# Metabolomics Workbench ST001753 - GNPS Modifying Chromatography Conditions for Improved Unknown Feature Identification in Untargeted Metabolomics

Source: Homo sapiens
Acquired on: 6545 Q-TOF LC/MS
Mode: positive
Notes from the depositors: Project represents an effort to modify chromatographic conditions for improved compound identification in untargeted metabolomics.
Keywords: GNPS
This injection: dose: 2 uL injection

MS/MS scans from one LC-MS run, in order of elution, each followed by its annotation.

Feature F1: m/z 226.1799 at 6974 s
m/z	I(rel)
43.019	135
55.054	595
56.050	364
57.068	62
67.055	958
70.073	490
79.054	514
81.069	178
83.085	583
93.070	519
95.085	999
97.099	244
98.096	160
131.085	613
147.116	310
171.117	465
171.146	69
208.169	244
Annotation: Ion formula C13H24NO2+; adduct and structure open. Estimated probability 0.99.
Peak formulas, by exact mass: m/z 55.054 C4H7+; m/z 56.050 C3H6N+; m/z 79.054 C6H7+; m/z 83.085 C6H11+; m/z 93.070 C7H9+; m/z 95.085 C7H11+; m/z 98.096 C6H12N+; m/z 131.085 C10H11+ (C3H13NO2 lost); m/z 147.116 C11H15+ (C2H9NO2 lost); m/z 208.169 C13H22NO+ (H2O lost)

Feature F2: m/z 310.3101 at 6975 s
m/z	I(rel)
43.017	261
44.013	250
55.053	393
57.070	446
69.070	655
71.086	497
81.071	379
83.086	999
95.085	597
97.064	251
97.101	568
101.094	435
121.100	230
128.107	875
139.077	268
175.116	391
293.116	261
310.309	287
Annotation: Ion formula C20H40NO+; adduct and structure open. Estimated probability 0.98.
Peak formulas, by exact mass: m/z 43.017 C2H3O+; m/z 44.013 CH2NO+; m/z 57.070 C4H9+; m/z 69.070 C5H9+; m/z 71.086 C5H11+; m/z 83.086 C6H11+; m/z 95.085 C7H11+; m/z 97.101 C7H13+; m/z 128.107 C7H14NO+; m/z 310.309 C20H40NO+ (precursor)

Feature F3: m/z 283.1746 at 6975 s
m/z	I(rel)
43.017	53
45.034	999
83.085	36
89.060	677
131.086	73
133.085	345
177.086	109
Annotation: Hexaethylene glycol, OCCOCCOCCOCCOCCOCCO or a close isomer (C12H26O7, [M+H]+). Likely class: Organooxygen compounds. Estimated probability 0.95.
Ranked candidates for C12H26O7 [M+H]+: Hexaethylene glycol, OCCOCCOCCOCCOCCOCCO: 48%; something else: 52%
Peak formulas, by exact mass: m/z 43.017 C2H3O+; m/z 45.034 C2H5O+; m/z 89.060 C4H9O2+; m/z 131.086 C10H11+; m/z 133.085 C6H13O3+
